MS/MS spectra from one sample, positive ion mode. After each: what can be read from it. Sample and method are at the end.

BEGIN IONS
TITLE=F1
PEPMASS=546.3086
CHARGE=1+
147.0434 39 C9H7O2+
156.0314 86 C3H10NO4S+
227.1398 18
238.0765 17 C19H10+•
299.0538 34
319.2393 22
337.2513 58 C24H33O+
338.2586 20 C24H34O+•
492.2770 100 C27H42NO5S+ loss of 3 H2O
493.2824 37
END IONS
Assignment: Ion C27H48NO8S+, likely [M+H]+ of C27H47NO8S; structure open. Likely class: Steroids and steroid derivatives. (p = 0.93). RT 290 s.
Ranked candidates for C27H47NO8S [M+H]+: CC(CCC(=O)NC(CO)CS(=O)(=O)O)C1CCC2C3C(O)CC4CC(O)CCC4(C)C3CC(O)C12C 0.45 | CC(CCC(=O)NCC(O)CS(=O)(=O)O)C1CCC2C3C(O)CC4CC(O)CCC4(C)C3CC(O)C12C (in silico) 0.06 | none of these 0.49

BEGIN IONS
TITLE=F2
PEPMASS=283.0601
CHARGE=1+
141.0700 5
169.0643 9 C12H9O+ loss of C4H2O4
183.0438 9 C12H7O2+ loss of C4H4O3
197.0592 19 C13H9O2+ loss of C3H2O3
225.0537 100 C14H9O3+ loss of C2H2O2
226.0569 9
227.0673 5
253.0495 79 C15H9O4+ loss of CH2O
254.0519 14
283.0603 97 precursor
END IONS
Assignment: Ion C16H11O5+, likely [M+H]+ of C16H10O5; structure open. Likely class: Isoflavonoids. (p = 0.98). RT 312 s.
Ranked candidates for C16H10O5 [M+H]+: Pseudobaptigenin, O=c1c(-c2ccc3c(c2)OCO3)coc2cc(O)ccc12 0.21 | Dehydromaackiain, Oc1ccc2c(c1)OCc1c-2oc2cc3c(cc12)OCO3 0.06 | none of these 0.73

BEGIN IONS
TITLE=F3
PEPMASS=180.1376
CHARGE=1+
108.0835 5
122.0620 12
124.0761 26 C7H10NO+ loss of C4H8
136.0750 37 C8H10NO+ loss of C3H8
137.0829 100 C8H11NO+•
138.0871 6
180.1356 5
END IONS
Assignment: Composition C11H18NO+; not identified further. (p = 1.00). RT 339 s.

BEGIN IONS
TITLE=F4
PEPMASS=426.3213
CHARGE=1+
145.1007 4 C11H13+
147.1178 5
159.1166 5 C12H15+
213.1628 6 C16H21+
245.1544 4
337.2522 5 C24H33O+ loss of H11NO4
355.2630 100 C24H35O2+ loss of H9NO3
356.2669 23
357.2702 4
373.2744 11
END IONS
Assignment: cholic acid, CC(CCC(=O)O)C1CCC2C3C(O)CC4CC(O)CCC4(C)C3CC(O)C12C or a close isomer (C24H40O5, [M+NH4]+). (p = 0.99). RT 343 s.
Ranked candidates for C24H40O5 [M+NH4]+: cholic acid, CC(CCC(=O)O)C1CCC2C3C(O)CC4CC(O)CCC4(C)C3CC(O)C12C 0.45 | Muricholic acid, CC(CCC(=O)O)C1CCC2C3C(O)C(O)C4CC(O)CCC4(C)C3CCC12C 0.10 | CC(CCC(=O)O)C1C(O)CC2C3C(O)CC4CCCCC4(C)C3CC(O)C21C 0.07 | CC(CCC(=O)O)C1CC(O)C2C3CCC4CC(O)CCC4(C)C3C(O)CC12C 0.05 | 1,3,12-Trihydroxycholan-24-oic acid, CC(CCC(=O)O)C1CCC2C3CCC4CC(O)CC(O)C4(C)C3CC(O)C12C 0.04 | none of these 0.29

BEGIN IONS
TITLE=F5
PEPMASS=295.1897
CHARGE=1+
109.0650 14 C7H9O+ loss of C10H18O3
111.0441 5 C6H7O2+ loss of C11H20O2
119.0857 6 C9H11+ loss of C8H16O4
137.0598 100 C8H9O2+ loss of C9H18O2
138.0627 12
151.0690 5
203.1755 5
END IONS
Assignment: Ion C17H27O4+, likely [M+H]+ of C17H26O4; structure open. (p = 0.92). RT 347 s.

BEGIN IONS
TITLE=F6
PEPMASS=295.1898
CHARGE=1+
81.0707 7
91.0560 8
95.0878 8
109.0635 13
134.0590 7
137.0587 100 C8H9O2+ loss of C9H18O2
163.1011 17
219.1686 8
220.1761 8
242.0843 27
END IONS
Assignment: Composition C17H27O4+; not identified further. (p = 0.91). RT 413 s.

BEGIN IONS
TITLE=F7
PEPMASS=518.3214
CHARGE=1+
104.1070 15 C5H14NO+
124.9998 3
146.9770 5
184.0410 3
184.0719 100
313.2791 6
335.1925 3
353.2000 3
459.2479 30 C21H41NaO7P+ loss of C3H9N
460.2528 12
END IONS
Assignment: Composition C24H50NNaO7P+; not identified further. (p = 1.00). RT 423 s.

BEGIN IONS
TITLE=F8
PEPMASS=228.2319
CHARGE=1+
83.0840 1
88.0751 11 C4H10NO+ loss of C10H20
100.0743 1
102.0911 10 C5H12NO+ loss of C9H18
116.1072 5 C6H14NO+ loss of C8H16
130.1221 2 C7H16NO+ loss of C7H14
144.1377 2 C8H18NO+ loss of C6H12
158.1535 2 C9H20NO+ loss of C5H10
172.1676 2
228.2321 100 precursor
END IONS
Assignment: Ion C14H30NO+, likely [M+H]+ of C14H29NO; structure open. Likely class: Fatty Acyls. (p = 0.99). RT 452 s.
Ranked candidates for C14H29NO [M+H]+: Tetradecanamide, CCCCCCCCCCCCCC(N)=O 0.30 | NN-Dimethyllauramide, CCCCCCCCCCCC(=O)N(C)C 0.09 | none of these 0.61

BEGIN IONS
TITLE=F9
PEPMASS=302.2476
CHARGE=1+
91.0538 64 C7H7+
105.0697 100 C8H9+ loss of C12H23NO
107.0853 51 C8H11+ loss of C12H21NO
117.0697 57 C9H9+ loss of C11H23NO
119.0857 88 C9H11+ loss of C11H21NO
131.0854 93 C10H11+ loss of C10H21NO
133.1009 88 C10H13+ loss of C10H19NO
145.1011 95 C11H13+ loss of C9H19NO
147.1159 45 C11H15+ loss of C9H17NO
159.1166 46 C12H15+ loss of C8H17NO
END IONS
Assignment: Composition C20H32NO+; not identified further. (p = 0.98). RT 457 s.

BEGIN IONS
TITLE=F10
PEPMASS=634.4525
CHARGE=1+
89.0595 29 C4H9O2+
121.0639 24 C8H9O+
133.0851 96 C6H13O3+
147.0797 17 C10H11O+
165.0918 23
177.1118 30 C8H17O4+
247.2043 73 C17H27O+
291.2313 100 C19H31O2+
617.4208 27
634.4501 33 precursor
END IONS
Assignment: Tentative: Nonoxynol-9 (C33H60O10, [M+NH4]+), O(CCOCCO)CCOCCOCCOCCOCCOCCOCCOc1ccc(CCCCCCCCC)cc1, or a close isomer. RT 458 s.

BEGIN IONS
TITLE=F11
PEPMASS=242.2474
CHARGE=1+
86.0590 1 C4H8NO+ loss of C11H24
88.0763 3 C4H10NO+ loss of C11H22
102.0907 10 C5H12NO+ loss of C10H20
116.1059 7 C6H14NO+ loss of C9H18
130.1228 2 C7H16NO+ loss of C8H16
144.1369 2
224.2378 4
242.2479 100 precursor
END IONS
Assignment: Ion C15H32NO+, likely [M+H]+ of C15H31NO; structure open. (p = 0.96). RT 468 s.
Ranked candidates for C15H31NO [M+H]+: N-methyltetradecanamide, CCCCCCCCCCCCCC(=O)NC 0.09 | Pentadecanamide, CCCCCCCCCCCCCCC(N)=O 0.06 | none of these 0.85

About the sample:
Source given for the study: food metagenome
Instrument: maXis
Study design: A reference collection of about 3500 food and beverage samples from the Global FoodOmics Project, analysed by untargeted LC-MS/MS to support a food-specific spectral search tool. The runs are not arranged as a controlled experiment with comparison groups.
Extract: ethanol
Material: food and beverage
Method: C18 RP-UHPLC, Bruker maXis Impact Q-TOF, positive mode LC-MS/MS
Study: Global Foodomics dataset 3500
Accession: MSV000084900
